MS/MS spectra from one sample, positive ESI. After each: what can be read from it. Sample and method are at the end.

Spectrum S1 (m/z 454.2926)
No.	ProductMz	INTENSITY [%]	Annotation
1	454.294	100	precursor
2	439.291	8
3	437.757	6
4	437.281	15
5	436.325	12
6	436.275	26
7	415.232	9
8	414.121	8
9	413.124	7
10	408.407	5
11	400.443	9
12	398.656	5
13	394.257	6
14	393.245	5
15	371.798	6
16	369.775	5
17	323.168	5
18	315.274	4
19	314.279	9
20	313.274	68	C19H37O3+
21	310.198	6
22	304.865	5
23	295.247	7
24	293.006	7
25	282.277	10	C18H36NO+
26	266.094	7
27	265.180	10
28	255.100	7	C9H20O6P+
29	245.832	4
30	238.033	9
31	233.113	6
32	230.919	7
33	198.123	8
34	179.070	7	C10H11O3+
Assignment: lysophosphatidylethanolamine; LPE 16:0; C21H44NO7P; [M+H]+. RT 5.8 min.

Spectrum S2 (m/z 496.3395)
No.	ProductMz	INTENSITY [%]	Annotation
1	496.342	100	precursor
2	478.335	3
3	313.278	2
4	184.074	38
5	105.110	2
6	104.108	12	C5H14NO+
Assignment: Lipid: LPC 16:0 (C24H50NO7P, [M+H]+). The spectrum gives chain length, not branching or attachment site. RT 5.9 min.

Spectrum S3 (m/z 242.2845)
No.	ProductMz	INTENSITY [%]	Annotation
1	242.284	100	precursor
2	220.019	1
3	205.194	1
4	184.214	1
5	182.943	2
6	155.181	1	C11H23+ (loss of C5H13N)
7	153.160	1
8	139.152	2
9	125.138	3
10	125.117	1
11	118.087	2
12	111.118	4	C8H15+
13	98.107	2
14	97.101	17	C7H13+
15	86.105	1
16	85.104	3
17	83.086	5	C6H11+
Assignment: The ion is C16H36N+. Class: Organonitrogen compounds. RT 6.0 min.

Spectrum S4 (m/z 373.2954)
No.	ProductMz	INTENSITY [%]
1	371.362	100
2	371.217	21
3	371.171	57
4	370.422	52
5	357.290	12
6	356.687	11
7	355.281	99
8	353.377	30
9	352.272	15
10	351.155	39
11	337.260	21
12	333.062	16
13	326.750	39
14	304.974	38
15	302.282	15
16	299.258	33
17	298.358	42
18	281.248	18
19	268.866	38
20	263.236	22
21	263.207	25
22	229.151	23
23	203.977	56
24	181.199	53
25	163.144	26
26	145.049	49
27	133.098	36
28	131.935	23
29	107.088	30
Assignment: Not annotated. RT 6.4 min.

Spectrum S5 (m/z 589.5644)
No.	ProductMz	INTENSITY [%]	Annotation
1	347.301	10	C20H40N2NaO+
2	307.279	19
3	306.276	100
Assignment: The ion is C36H74N2NaO2+. RT 7.8 min.

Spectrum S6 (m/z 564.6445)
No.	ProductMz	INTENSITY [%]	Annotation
1	564.642	100	precursor
2	562.630	9
3	561.441	2
4	312.366	2
5	300.355	1
6	299.349	7
7	298.347	20	C20H44N+
8	282.285	2
Assignment: The ion is C39H82N+. RT 8.6 min.
Ranked candidates: dimethyl-nonadecyl-octadecylazanium, CCCCCCCCCCCCCCCCCCC[N+](C)(C)CCCCCCCCCCCCCCCCCC as [M]+, p=0.06; N-methyl-N-nonadecylnonadecan-1-amine, CCCCCCCCCCCCCCCCCCCN(C)CCCCCCCCCCCCCCCCCCC as [M+H]+, p=0.05; none of these, p=0.89

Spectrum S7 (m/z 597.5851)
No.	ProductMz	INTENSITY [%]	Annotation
1	299.283	6
2	298.271	15
3	275.261	6
4	258.254	24
5	257.246	100	C16H33O2+
6	239.235	6	C16H31O+
7	117.067	5
Assignment: The ion is C38H77O4+. RT 9.0 min.
Ranked candidates for C19H38O2 [2M+H]+: Isopropyl palmitate, CCCCCCCCCCCCCCCC(=O)OC(C)C, p=0.22; none of these, p=0.78

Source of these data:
Mass spectrometer: maXis
Preparation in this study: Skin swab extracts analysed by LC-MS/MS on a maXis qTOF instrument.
Material: Aveeno body product (lotion)
Run type: standard
Project: skin swabs
Keywords: skin swabs, lesions
